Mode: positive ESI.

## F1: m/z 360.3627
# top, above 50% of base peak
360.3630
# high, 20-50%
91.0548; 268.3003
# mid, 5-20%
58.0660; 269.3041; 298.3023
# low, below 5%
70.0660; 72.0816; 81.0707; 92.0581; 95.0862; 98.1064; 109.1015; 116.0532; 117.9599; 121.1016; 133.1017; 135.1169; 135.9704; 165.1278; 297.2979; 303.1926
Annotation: Cetalkonium, CCCCCCCCCCCCCCCC[N+](C)(C)Cc1ccccc1 or a close isomer (C25H46N, [M]+). Class: Benzene and substituted derivatives. (p = 0.91). Retention time: 4.6 min.
Candidates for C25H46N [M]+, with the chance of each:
- 91% Cetalkonium, CCCCCCCCCCCCCCCC[N+](C)(C)Cc1ccccc1
- 9% something else
Peak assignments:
- 360.3630 C25H46N+ (precursor)
- 268.3003 C18H38N+ loss of C7H8
- 121.1016 C9H13+
- 109.1015 C8H13+
- 95.0862 C7H11+
- 91.0548 C7H7+
- 72.0816 C4H10N+
- 70.0660 C4H8N+
- 58.0660 C3H8N+

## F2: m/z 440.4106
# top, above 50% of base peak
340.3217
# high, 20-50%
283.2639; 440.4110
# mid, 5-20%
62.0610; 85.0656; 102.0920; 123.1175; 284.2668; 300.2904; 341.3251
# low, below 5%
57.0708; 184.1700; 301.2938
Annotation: C27H54NO3+; most likely C27H53NO3 as [M+H]+. No structure assigned. (p = 0.96). Retention time: 4.5 min.
Candidates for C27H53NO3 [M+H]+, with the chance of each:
- 20% CCCCCCCCCCCCCCCC(=O)OCCN1C(C)(C)CC(O)CC1(C)C (in silico)
- 80% something else
Peak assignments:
- 440.4110 C27H54NO3+ (precursor)
- 340.3217 C21H42NO2+ loss of C6H12O
- 300.2904 C18H38NO2+ loss of C9H16O
- 283.2639 C18H35O2+ loss of C9H19NO
- 123.1175 C9H15+
- 102.0920 C5H12NO+
- 85.0656 C5H9O+
- 62.0610 C2H8NO+

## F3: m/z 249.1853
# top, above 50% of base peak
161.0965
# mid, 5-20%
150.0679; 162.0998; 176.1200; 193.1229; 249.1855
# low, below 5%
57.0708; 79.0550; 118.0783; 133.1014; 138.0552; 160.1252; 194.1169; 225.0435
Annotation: The ion is C16H25O2+. (p = 0.96). Retention time: 4.5 min.
Peak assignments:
- 249.1855 C16H25O2+ (precursor)
- 193.1229 C12H17O2+ loss of C4H8
- 161.0965 C11H13O+ loss of C5H12O
- 150.0679 C9H10O2+•

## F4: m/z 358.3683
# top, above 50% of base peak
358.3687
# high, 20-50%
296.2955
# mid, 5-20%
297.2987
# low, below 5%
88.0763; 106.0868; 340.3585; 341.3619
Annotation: The ion is C22H48NO2+. (p = 1.00). Retention time: 4.5 min.
Peak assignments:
- 358.3687 C22H48NO2+ (precursor)
- 340.3585 C22H46NO+ loss of H2O
- 296.2955 C19H38NO+ loss of C3H10O

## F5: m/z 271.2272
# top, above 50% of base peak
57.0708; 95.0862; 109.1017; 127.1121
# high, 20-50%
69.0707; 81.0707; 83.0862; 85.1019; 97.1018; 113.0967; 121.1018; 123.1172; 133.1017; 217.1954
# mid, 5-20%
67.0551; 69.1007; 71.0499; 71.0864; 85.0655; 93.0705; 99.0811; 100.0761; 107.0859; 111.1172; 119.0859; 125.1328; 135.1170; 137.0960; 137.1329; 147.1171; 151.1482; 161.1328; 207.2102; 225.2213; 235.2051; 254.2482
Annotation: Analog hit: 9,10-Dihydroxystearic acid | CCCCCCCCC(O)C(O)CCCCCCCC(=O)O | [M+H-H2O]+ | delta -28.0313 | -C2H4. Ion formula C16H31O3+. Treat the relationship as a lead only. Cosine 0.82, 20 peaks. Retention time: 4.6 min.
Peak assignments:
- 217.1954 C16H25+ loss of 3 H2O
- 147.1171 C11H15+ loss of C5H16O3
- 133.1017 C10H13+ loss of C6H18O3
- 127.1121 C8H15O+ loss of C8H16O2
- 123.1172 C9H15+ loss of C7H16O3
- 119.0859 C9H11+ loss of C7H20O3
- 113.0967 C7H13O+ loss of C9H18O2
- 111.1172 C8H15+ loss of C8H16O3
- 109.1017 C8H13+ loss of C8H18O3
- 97.1018 C7H13+ loss of C9H18O3
- 95.0862 C7H11+ loss of C9H20O3
- 85.1019 C6H13+ loss of C10H18O3
- 83.0862 C6H11+ loss of C10H20O3
- 81.0707 C6H9+ loss of C10H22O3
- 71.0864 C5H11+
- 69.0707 C5H9+
- 67.0551 C5H7+
- 57.0708 C4H9+

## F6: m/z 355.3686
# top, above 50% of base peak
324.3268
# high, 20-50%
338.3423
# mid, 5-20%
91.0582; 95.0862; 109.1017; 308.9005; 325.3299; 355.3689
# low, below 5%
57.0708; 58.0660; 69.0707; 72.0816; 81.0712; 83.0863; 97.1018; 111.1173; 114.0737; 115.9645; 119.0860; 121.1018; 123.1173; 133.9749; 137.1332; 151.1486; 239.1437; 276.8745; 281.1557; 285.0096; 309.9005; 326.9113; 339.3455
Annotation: C22H47N2O+; most likely C22H46N2O as [M+H]+. No structure assigned. (p = 0.97). Retention time: 4.5 min.
Candidates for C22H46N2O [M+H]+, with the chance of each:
- 18% N-[3-(methylamino)propyl]octadecanamide, CCCCCCCCCCCCCCCCCC(=O)NCCCNC
- 82% something else
Peak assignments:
- 355.3689 C22H47N2O+ (precursor)
- 338.3423 C22H44NO+ loss of NH3
- 324.3268 C21H42NO+ loss of CH5N
- 123.1173 C9H15+
- 119.0860 C9H11+
- 109.1017 C8H13+
- 97.1018 C7H13+
- 95.0862 C7H11+
- 83.0863 C6H11+

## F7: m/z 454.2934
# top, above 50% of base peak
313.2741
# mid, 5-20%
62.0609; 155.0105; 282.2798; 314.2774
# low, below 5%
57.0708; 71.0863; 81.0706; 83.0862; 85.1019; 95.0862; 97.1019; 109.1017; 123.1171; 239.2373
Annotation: lysophosphatidylethanolamine; LPE 16:0; C21H44NO7P; [M+H]+. Branching and the place of the chain on the backbone are not determined. Retention time: 4.6 min.
Peak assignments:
- 313.2741 C19H37O3+ loss of C2H8NO4P
- 282.2798 C18H36NO+ loss of C3H9O6P
- 155.0105 C3H8O5P+
- 95.0862 C7H11+
- 85.1019 C6H13+
- 71.0863 C5H11+
- 62.0609 C2H8NO+

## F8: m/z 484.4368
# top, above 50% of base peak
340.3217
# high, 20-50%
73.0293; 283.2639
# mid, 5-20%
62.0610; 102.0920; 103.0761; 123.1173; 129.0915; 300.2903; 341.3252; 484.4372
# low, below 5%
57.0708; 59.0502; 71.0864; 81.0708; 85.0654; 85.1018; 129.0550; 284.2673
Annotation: Tentative composition C29H58NO4+. (p = 0.59). Retention time: 4.5 min.
Peak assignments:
- 484.4372 C29H58NO4+ (precursor)
- 340.3217 C21H42NO2+ loss of C8H16O2
- 300.2903 C18H38NO2+ loss of C11H20O2
- 283.2639 C18H35O2+
- 129.0915 C7H13O2+
- 123.1173 C9H15+
- 103.0761 C5H11O2+
- 102.0920 C5H12NO+
- 73.0293 C3H5O2+
- 62.0610 C2H8NO+

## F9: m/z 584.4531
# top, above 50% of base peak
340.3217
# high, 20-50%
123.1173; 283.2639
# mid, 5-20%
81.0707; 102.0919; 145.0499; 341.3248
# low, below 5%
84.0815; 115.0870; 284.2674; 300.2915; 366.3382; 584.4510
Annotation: C33H62NO7+; most likely C33H61NO7 as [M+H]+. No structure assigned. (p = 0.93). Retention time: 4.5 min.
Candidates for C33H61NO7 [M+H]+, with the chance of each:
- 19% CCCCCCCCCCCCCCCC(=O)OCCN1C(C)(C)CC(OC(=O)CCC(=O)OCCO)CC1(C)C (in silico)
- 81% something else
Peak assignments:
- 584.4510 C33H62NO7+ (precursor)
- 366.3382 C23H44NO2+
- 340.3217 C21H42NO2+
- 283.2639 C18H35O2+
- 145.0499 C6H9O4+
- 123.1173 C9H15+
- 102.0919 C5H12NO+
- 81.0707 C6H9+

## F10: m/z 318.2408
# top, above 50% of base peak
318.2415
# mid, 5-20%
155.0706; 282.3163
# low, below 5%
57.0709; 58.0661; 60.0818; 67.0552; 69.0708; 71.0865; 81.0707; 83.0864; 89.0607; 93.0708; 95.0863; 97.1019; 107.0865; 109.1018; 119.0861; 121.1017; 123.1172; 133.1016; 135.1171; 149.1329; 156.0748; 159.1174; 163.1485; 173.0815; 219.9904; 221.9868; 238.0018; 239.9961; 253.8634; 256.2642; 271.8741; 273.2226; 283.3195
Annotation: The ion is C18H33NNaO2+. This ion alone may not settle the call. (p = 0.97). Retention time: 4.5 min.
Peak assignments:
- 318.2415 C18H33NNaO2+ (precursor)
- 163.1485 C12H19+ loss of C6H14NNaO2
- 159.1174 C12H15+ loss of C6H18NNaO2
- 149.1329 C11H17+ loss of C7H16NNaO2
- 135.1171 C10H15+ loss of C8H18NNaO2
- 133.1016 C10H13+ loss of C8H20NNaO2
- 123.1172 C9H15+ loss of C9H18NNaO2
- 121.1017 C9H13+ loss of C9H20NNaO2
- 119.0861 C9H11+ loss of C9H22NNaO2
- 109.1018 C8H13+
- 107.0865 C8H11+
- 97.1019 C7H13+
- 95.0863 C7H11+
- 93.0708 C7H9+
- 83.0864 C6H11+
- 81.0707 C6H9+
- 71.0865 C5H11+
- 69.0708 C5H9+
- 67.0552 C5H7+
- 60.0818 C3H10N+
- 58.0661 C3H8N+
- 57.0709 C4H9+

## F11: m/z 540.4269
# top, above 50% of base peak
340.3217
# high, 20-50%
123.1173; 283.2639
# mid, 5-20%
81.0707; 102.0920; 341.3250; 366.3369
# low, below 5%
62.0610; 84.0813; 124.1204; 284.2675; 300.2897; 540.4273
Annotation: The ion is C31H58NO6+. (p = 0.96). Retention time: 4.5 min.
Peak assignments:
- 540.4273 C31H58NO6+ (precursor)
- 340.3217 C21H42NO2+
- 283.2639 C18H35O2+
- 123.1173 C9H15+
- 102.0920 C5H12NO+
- 81.0707 C6H9+

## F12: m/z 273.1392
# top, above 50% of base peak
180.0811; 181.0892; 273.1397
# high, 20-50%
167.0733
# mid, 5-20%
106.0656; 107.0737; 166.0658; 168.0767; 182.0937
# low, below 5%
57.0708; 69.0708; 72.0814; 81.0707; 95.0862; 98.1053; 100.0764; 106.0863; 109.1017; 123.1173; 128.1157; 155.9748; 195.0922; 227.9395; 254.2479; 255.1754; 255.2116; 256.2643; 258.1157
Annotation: Tentative composition C19H17N2+. (p = 0.66). Retention time: 4.6 min.
Candidates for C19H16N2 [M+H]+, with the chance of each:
- 44% N-methyl-N-phenylcarbazol-9-amine, CN(c1ccccc1)n1c2ccccc2c2ccccc21
- 56% something else
Peak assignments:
- 273.1397 C19H17N2+ (precursor)
- 195.0922 C13H11N2+ loss of C6H6
- 181.0892 C13H11N+•
- 180.0811 C13H10N+ loss of C6H7N
- 167.0733 C12H9N+•
- 166.0658 C12H8N+ loss of C7H9N
- 107.0737 C7H9N+•
- 106.0656 C7H8N+ loss of C12H9N
- 95.0862 C7H11+ loss of C12H6N2
- 57.0708 C4H9+

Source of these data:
Source: Mus musculus
MS platform: Q Exactive Plus
Sample: treatment: acetamiprid; strain: Neuro-2a; material: cells
Study: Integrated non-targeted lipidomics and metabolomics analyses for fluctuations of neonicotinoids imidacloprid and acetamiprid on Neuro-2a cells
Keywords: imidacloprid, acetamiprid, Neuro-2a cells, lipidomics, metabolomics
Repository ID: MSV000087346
